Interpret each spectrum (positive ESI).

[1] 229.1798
+++ (above 50% of base peak): [95.0860 [C7H11+] / 109.1015 [C8H13+] / 229.1798 [C13H25O3+ precursor]]
++ (10-50%): [83.0861 [C6H11+] / 81.0705 [C6H9+] / 165.1638 [C12H21+] / 175.1481 [C13H19+] / 135.1169 [C10H15+] / 123.1171 [C9H15+] / 97.1016 [C7H13+] / 93.0704 [C7H9+]]
+ (below 10%): [127.0756 / 133.1013 [C10H13+] / 111.0808 [C7H11O+]]
Interpretation: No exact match. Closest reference: Brassylic acid, O=C(O)CCCCCCCCCCCC(=O)O ([M+H-H2O]+ 227.1642), shifted by +2.0157 (+H2). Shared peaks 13, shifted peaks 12. Ion formula C13H25O3+. Suggests two more hydrogens (a reduced form). The formula is firmer than the structure. Observed at 9.1 min.

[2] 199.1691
+++ (above 50% of base peak): [109.1015 [C8H13+] / 95.0860 [C7H11+]]
++ (10-50%): [181.1588 [C12H21O+] / 81.0705 [C6H9+] / 163.1482 [C12H19+] / 85.0654 [C5H9O+] / 99.0810 [C6H11O+] / 199.1688 [C12H23O2+ precursor] / 123.1170 [C9H15+] / 107.0860 [C8H11+] / 121.1014 [C9H13+] / 89.0603 / 93.0704 [C7H9+] / 83.0862 [C6H11+]]
Interpretation: Composition C12H23O2+; not identified further. Observed at 9.1 min.

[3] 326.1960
+++ (above 50% of base peak): [127.0755 [C7H11O2+]]
++ (10-50%): [207.1016 [C12H15O3+] / 326.1974 [C17H28NO5+ precursor] / 263.1645 [C16H23O3+]]
+ (below 10%): [309.1697 / 280.1989 / 179.1067 [C11H15O2+] / 153.0546 [C8H9O3+] / 165.0911 [C10H13O2+] / 139.0390 [C7H7O3+] / 223.0967 [C12H15O4+] / 235.1694 [C15H23O2+] / 249.1482 / 119.0859 [C9H11+]]
Interpretation: C17H28NO5+; most likely C17H24O5 as [M+NH4]+. No structure assigned. Observed at 9.1 min.

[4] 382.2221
+++ (above 50% of base peak): [171.1380 [C10H19O2+] / 333.1699 [C19H25O5+] / 243.1746 [C17H23O+] / 347.1854 / 287.1641 / 187.1481 [C14H19+] / 365.1967 [C20H29O6+]]
++ (10-50%): [315.1595 [C19H23O4+] / 259.1691 / 319.1906 [C19H27O4+] / 173.1327 [C13H17+] / 350.2843 / 269.1537 [C18H21O2+] / 225.1636 [C17H21+]]
Interpretation: C20H32NO6+; most likely C20H28O6 as [M+NH4]+. No structure assigned. Observed at 9.1 min.

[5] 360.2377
+++ (above 50% of base peak): [233.1539 [C15H21O2+] / 215.1433 [C15H19O+] / 209.1169 / 115.0389 [C5H7O3+]]
++ (10-50%): [109.1015 [C8H13+] / 343.1870 / 93.0705 [C7H9+] / 167.1072 [C10H15O2+] / 237.1108 / 279.1954 / 173.1324 [C13H17+] / 247.1700 [C16H23O2+] / 81.0705 [C6H9+] / 135.1167 [C10H15+]]
Interpretation: C18H34NO6+; most likely C18H30O6 as [M+NH4]+. No structure assigned. Observed at 9.2 min.

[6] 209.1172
+++ (above 50% of base peak): [209.1169 [C12H17O3+ precursor]]
++ (10-50%): [191.1065 [C12H15O2+] / 111.0444 [C6H7O2+] / 181.1222 [C11H17O2+] / 153.0547 [C8H9O3+] / 125.0599 [C7H9O2+] / 163.1118 [C11H15O+] / 107.0859 [C8H11+] / 149.0963 [C10H13O+] / 135.1168 [C10H15+] / 83.0498 [C5H7O+] / 93.0704 [C7H9+] / 121.1015 [C9H13+] / 149.1324]
Interpretation: Composition C12H17O3+; not identified further. Observed at 9.2 min.

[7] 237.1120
+++ (above 50% of base peak): [209.1171 [C12H17O3+]]
++ (10-50%): [111.0444 [C6H7O2+] / 191.1067 [C12H15O2+] / 153.0545 [C8H9O3+] / 195.1016 [C11H15O3+] / 237.1088 / 163.1118 [C11H15O+] / 177.1273 / 181.1222 [C11H17O2+] / 205.1223 / 121.1014 [C9H13+]]
+ (below 10%): [107.0859 [C8H11+] / 159.1169 [C12H15+] / 219.1738]
Interpretation: Composition C13H17O4+; not identified further. Observed at 9.2 min.
Chance of each structure for C13H16O4 [M+H]+: CC1(C)CC(=O)C2=C(C1)OC1OC(=O)CC21C (0.06); CC1(C)CC(=O)C2=C(C1)OC1(CCC(=O)O1)C2 (0.06); none of these (0.88)

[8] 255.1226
+++ (above 50% of base peak): [209.1171 [C12H17O3+] / 237.1848]
++ (10-50%): [109.1015 [C8H13+] / 191.1794 / 237.1114 / 121.1014 [C9H13+] / 95.0861 [C7H11+] / 219.1743 / 107.0859 [C8H11+] / 135.1169 [C10H15+] / 177.1637 / 153.0546 [C8H9O3+] / 161.1323 / 179.1429]
Interpretation: C13H19O5+; most likely C13H18O5 as [M+H]+. No structure assigned. Observed at 9.2 min.

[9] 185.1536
+++ (above 50% of base peak): [185.1536 [C11H21O2+ precursor] / 167.1431 [C11H19O+] / 109.1015 [C8H13+] / 97.0653 [C6H9O+]]
++ (10-50%): [83.0861 [C6H11+] / 107.0859 [C8H11+] / 93.0704 [C7H9+] / 149.1325 [C11H17+] / 81.0705 [C6H9+] / 97.1016 [C7H13+] / 95.0860 [C7H11+] / 111.0808 [C7H11O+] / 79.0549 [C6H7+] / 83.0497 [C5H7O+]]
Interpretation: C11H21O2+; most likely C11H20O2 as [M+H]+. No structure assigned. Observed at 9.2 min.

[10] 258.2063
+++ (above 50% of base peak): [223.1692 [C14H23O2+] / 241.1797]
++ (10-50%): [133.1012 [C10H13+] / 187.1481 [C14H19+] / 205.1587 [C14H21O+] / 208.1414 / 121.1014 [C9H13+]]
+ (below 10%): [95.0860 [C7H11+] / 177.1637 [C13H21+] / 139.1117 [C9H15O+] / 159.1168 [C12H15+] / 149.1324 [C11H17+] / 81.0705 [C6H9+] / 131.0856 [C10H11+]]
Interpretation: C14H28NO3+; most likely C14H24O3 as [M+NH4]+. No structure assigned. Observed at 9.2 min.

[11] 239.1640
+++ (above 50% of base peak): [211.1693 [C13H23O2+] / 239.1640 [C14H23O3+ precursor] / 225.0546]
++ (10-50%): [81.0705 [C6H9+] / 95.0860 [C7H11+] / 161.1324 [C12H17+] / 175.1482 [C13H19+] / 121.1014 [C9H13+] / 119.0858 [C9H11+] / 207.1381 [C13H19O2+] / 133.1012 [C10H13+] / 109.1016 [C8H13+] / 135.1170 [C10H15+] / 93.0704 [C7H9+]]
Interpretation: Composition C14H23O3+; not identified further. Observed at 9.3 min.

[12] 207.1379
+++ (above 50% of base peak): [207.1380 [C13H19O2+ precursor] / 161.1325 [C12H17+]]
++ (10-50%): [119.0858 [C9H11+] / 189.1277 [C13H17O+] / 133.1014 [C10H13+] / 105.0703 [C8H9+] / 147.1170 [C11H15+] / 95.0861 [C7H11+] / 91.0548 [C7H7+] / 147.0804 [C10H11O+] / 161.0958 [C11H13O+] / 123.0805 [C8H11O+] / 107.0860 [C8H11+] / 121.1012 [C9H13+]]
Interpretation: Composition C13H19O2+; not identified further. Co-elutes with scan 11, which gives this ion as a fragment: possibly formed in the source. Observed at 9.3 min.

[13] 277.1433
+++ (above 50% of base peak): [149.0234 [C8H5O3+] / 179.1067 [C11H15O2+]]
++ (10-50%): [277.1447 [C16H21O4+ precursor] / 217.1225 [C14H17O2+] / 161.0960 [C11H13O+] / 81.0705 [C6H9+] / 175.0755 [C11H11O2+] / 245.1171 / 171.1172 [C13H15+] / 157.1015 [C12H13+] / 203.1067 [C13H15O2+] / 203.0698 / 133.1015 [C10H13+] / 259.1691]
Interpretation: Composition C16H21O4+; not identified further. Observed at 9.3 min.

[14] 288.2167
+++ (above 50% of base peak): [239.1642 [C14H23O3+]]
++ (10-50%): [211.1693 [C13H23O2+] / 175.1481 [C13H19+]]
+ (below 10%): [135.1170 [C10H15+] / 121.1014 [C9H13+] / 81.0705 [C6H9+] / 178.1309 / 95.0860 [C7H11+] / 160.1204 / 238.1880 / 123.1171 [C9H15+] / 133.1012 [C10H13+] / 119.0859 [C9H11+] / 93.0704 [C7H9+]]
Interpretation: C15H30NO4+; most likely C15H26O4 as [M+NH4]+. No structure assigned. Observed at 9.3 min.

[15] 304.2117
+++ (above 50% of base peak): [209.1535 [C13H21O2+] / 177.1274 [C12H17O+] / 159.1168 [C12H15+]]
++ (10-50%): [255.1589 / 223.1327 [C13H19O3+] / 139.0753 [C8H11O2+] / 135.1169 [C10H15+] / 111.0444 [C6H7O2+] / 81.0705 [C6H9+] / 179.1430 [C12H19O+] / 237.1484 / 95.0860 [C7H11+] / 205.1223 [C13H17O2+] / 149.1325 [C11H17+]]
Interpretation: C15H30NO5+; most likely C15H26O5 as [M+NH4]+. No structure assigned. Observed at 9.3 min.

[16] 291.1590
+++ (above 50% of base peak): [291.1600 [C17H23O4+ precursor] / 263.1643 [C16H23O3+] / 173.1325 [C13H17+] / 273.1852]
++ (10-50%): [231.1379 [C15H19O2+] / 171.1167 [C13H15+] / 133.1011 [C10H13+] / 273.1488 [C17H21O3+] / 233.1534 / 119.0856 [C9H11+] / 185.1328 [C14H17+] / 213.1272 [C15H17O+] / 245.1537 [C16H21O2+] / 145.1009 [C11H13+]]
Interpretation: Composition C17H23O4+; not identified further. Observed at 9.3 min.

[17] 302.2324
+++ (above 50% of base peak): [95.0861 [C7H11+] / 189.1639 [C14H21+]]
++ (10-50%): [109.1015 [C8H13+] / 111.0808 [C7H11O+] / 113.0965 [C7H13O+] / 235.1692 [C15H23O2+] / 113.0601 [C6H9O2+] / 175.0966 [C8H15O4+] / 81.0705 [C6H9+] / 267.1961 [C16H27O3+] / 123.0807 [C8H11O+] / 133.1013 [C10H13+] / 175.1482 [C13H19+] / 189.1123 [C9H17O4+]]
Interpretation: C16H32NO4+; most likely C16H28O4 as [M+NH4]+. No structure assigned. Observed at 9.3 min.

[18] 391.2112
+++ (above 50% of base peak): [149.0234 [C8H5O3+]]
++ (10-50%): [391.2130 [C22H31O6+ precursor] / 373.2016 [C22H29O5+] / 341.1748]
+ (below 10%): [167.0339 [C8H7O4+] / 159.1171 [C12H15+] / 133.1014 [C10H13+] / 359.1876 [C21H27O5+] / 313.1799 / 157.1013 [C12H13+] / 119.0859 [C9H11+] / 299.1636 / 253.1229 / 95.0859 [C7H11+]]
Interpretation: Composition C22H31O6+; not identified further. Observed at 9.3 min.

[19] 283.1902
+++ (above 50% of base peak): [247.1692 [C16H23O2+] / 211.1481 [C16H19+]]
++ (10-50%): [265.1802 [C16H25O3+] / 229.1588 [C16H21O+] / 145.1013 [C11H13+] / 121.1015 [C9H13+] / 95.0860 [C7H11+] / 223.1127 / 97.0653 [C6H9O+] / 131.0857 [C10H11+] / 107.0859 [C8H11+] / 81.0705 [C6H9+] / 93.0705 [C7H9+] / 109.1016 [C8H13+]]
Interpretation: Composition C16H27O4+; not identified further. Observed at 9.4 min.

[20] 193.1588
+++ (above 50% of base peak): [193.1590 [C13H21O+ precursor] / 175.1483 [C13H19+] / 133.1013 [C10H13+] / 119.0858 [C9H11+]]
++ (10-50%): [95.0860 [C7H11+] / 105.0703 [C8H9+] / 147.1168 [C11H15+] / 107.0861 [C8H11+] / 91.0548 [C7H7+] / 109.1014 [C8H13+] / 93.0705 [C7H9+] / 81.0703 [C6H9+] / 151.1120 [C10H15O+] / 79.0550 [C6H7+]]
Interpretation: Composition C13H21O+; not identified further. Observed at 9.4 min.

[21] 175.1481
+++ (above 50% of base peak): [175.1481 [C13H19+ precursor] / 119.0859 [C9H11+] / 133.1016 [C10H13+] / 157.1014 / 147.0811 / 105.0704 [C8H9+]]
++ (10-50%): [91.0549 [C7H7+] / 147.1171 [C11H15+] / 129.0701 / 131.0857 [C10H11+] / 93.0704 [C7H9+] / 95.0861 [C7H11+] / 142.0777 / 81.0707 [C6H9+]]
Interpretation: Composition C13H19+; not identified further. Observed at 9.4 min.

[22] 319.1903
+++ (above 50% of base peak): [319.1903 [C19H27O4+ precursor] / 301.1802 [C19H25O3+] / 273.1852 [C18H25O2+]]
++ (10-50%): [259.1328 / 287.1642 / 171.1171 [C13H15+] / 199.1118 [C14H15O+] / 157.1011 [C12H13+] / 301.2162 / 185.1324 [C14H17+] / 109.1015 [C8H13+] / 107.0859 [C8H11+] / 241.1222 / 217.1227 [C14H17O2+]]
Interpretation: Composition C19H27O4+; not identified further. Observed at 9.4 min.

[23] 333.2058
+++ (above 50% of base peak): [333.2061 [C20H29O4+ precursor] / 149.0962 [C10H13O+]]
++ (10-50%): [315.1960 [C20H27O3+] / 171.1168 [C13H15+] / 273.1493 [C17H21O3+] / 157.1012 [C12H13+] / 255.1744 [C18H23O+] / 185.1328 [C14H17+] / 213.1280 [C15H17O+] / 95.0861 [C7H11+] / 255.1380 [C17H19O2+] / 107.0858 [C8H11+] / 109.0652 [C7H9O+] / 241.1227]
Interpretation: Composition C20H29O4+; not identified further. Observed at 9.5 min.

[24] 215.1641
+++ (above 50% of base peak): [137.1325 [C10H17+] / 81.0705 [C6H9+] / 95.0860 [C7H11+] / 147.1168 [C11H15+] / 201.1485 [C11H21O3+]]
++ (10-50%): [165.1274 [C11H17O+] / 93.0704 [C7H9+] / 183.1379 [C11H19O2+] / 97.1016 [C7H13+] / 123.1170 [C9H15+] / 105.0703 [C8H9+] / 119.0858 [C9H11+] / 155.1430 [C10H19O+] / 85.0654 [C5H9O+]]
Interpretation: C12H23O3+; most likely C12H22O3 as [M+H]+. No structure assigned. Observed at 9.5 min.

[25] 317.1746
+++ (above 50% of base peak): [249.1849 / 317.1747 [C19H25O4+ precursor]]
++ (10-50%): [282.2147 / 121.1015 [C9H13+] / 271.1693 [C18H23O2+] / 299.1643 [C19H23O3+] / 93.0704 [C7H9+] / 107.0859 [C8H11+] / 105.0703 [C8H9+] / 95.0860 [C7H11+] / 213.1636 [C16H21+] / 133.1014 [C10H13+] / 147.1167 [C11H15+] / 81.0705 [C6H9+]]
Interpretation: Composition C19H25O4+; not identified further. Observed at 9.5 min.

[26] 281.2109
+++ (above 50% of base peak): [281.2112 [C17H29O3+ precursor]]
++ (10-50%): [95.0859 [C7H11+] / 81.0705 [C6H9+] / 235.1119 / 133.1013 [C10H13+] / 121.1016 [C9H13+] / 135.1169 [C10H15+] / 249.1486 / 109.1015 [C8H13+] / 119.0859 [C9H11+] / 147.1170 [C11H15+] / 107.0859 [C8H11+] / 253.2168 [C16H29O2+] / 105.0702 [C8H9+]]
Interpretation: Composition C17H29O3+; not identified further. Observed at 9.5 min.

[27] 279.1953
+++ (above 50% of base peak): [279.1958 [C17H27O3+ precursor]]
++ (10-50%): [205.1586 [C14H21O+] / 149.0964 [C10H13O+] / 223.1325 / 145.1013 [C11H13+] / 167.0704 [C9H11O3+] / 219.1372 / 219.0571 / 159.1168 [C12H15+] / 191.1067 [C12H15O2+] / 163.1119 [C11H15O+] / 261.1844 / 95.0860 [C7H11+] / 121.1013 [C9H13+]]
Interpretation: Composition C17H27O3+; not identified further. Observed at 9.5 min.

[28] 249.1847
+++ (above 50% of base peak): [249.1853 [C16H25O2+ precursor]]
++ (10-50%): [221.1899 [C15H25O+] / 189.1276 [C13H17O+] / 95.0860 [C7H11+] / 119.0859 [C9H11+] / 147.1169 [C11H15+] / 189.0916 / 231.1749 [C16H23O+] / 133.1013 [C10H13+] / 217.1220 / 123.0807 [C8H11O+] / 107.0861 [C8H11+] / 81.0705 [C6H9+] / 175.1121 [C12H15O+]]
Interpretation: Composition C16H25O2+; not identified further. Co-elutes with scan 25, which gives this ion as a fragment: possibly formed in the source. Observed at 9.5 min.

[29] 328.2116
+++ (above 50% of base peak): [255.1227 [C13H19O5+] / 199.0602 [C9H11O5+] / 311.1856 [C17H27O5+] / 209.1172 [C12H17O3+]]
++ (10-50%): [293.2101 / 310.3102 / 167.0703 [C9H11O3+] / 181.0500 / 293.1394]
+ (below 10%): [191.1065 / 275.2013 / 163.0390 [C9H7O3+] / 95.0862 [C7H11+] / 237.1127]
Interpretation: C17H30NO5+; most likely C17H26O5 as [M+NH4]+. No structure assigned. Observed at 9.5 min.

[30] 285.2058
+++ (above 50% of base peak): [249.1849 [C16H25O2+] / 229.0860 / 221.1901 [C15H25O+]]
++ (10-50%): [95.0860 [C7H11+] / 113.0965 [C7H13O+] / 81.0705 [C6H9+] / 133.1013 [C10H13+] / 93.0703 [C7H9+] / 267.1969 [C16H27O3+] / 109.1016 [C8H13+] / 119.0859 [C9H11+] / 203.1794 [C15H23+] / 85.1017 [C6H13+] / 121.1015 [C9H13+]]
Interpretation: Composition C16H29O4+; not identified further. Observed at 9.5 min.

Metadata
Source given for the study: environmental samples
Mass spectrometer: Q Exactive
Preparation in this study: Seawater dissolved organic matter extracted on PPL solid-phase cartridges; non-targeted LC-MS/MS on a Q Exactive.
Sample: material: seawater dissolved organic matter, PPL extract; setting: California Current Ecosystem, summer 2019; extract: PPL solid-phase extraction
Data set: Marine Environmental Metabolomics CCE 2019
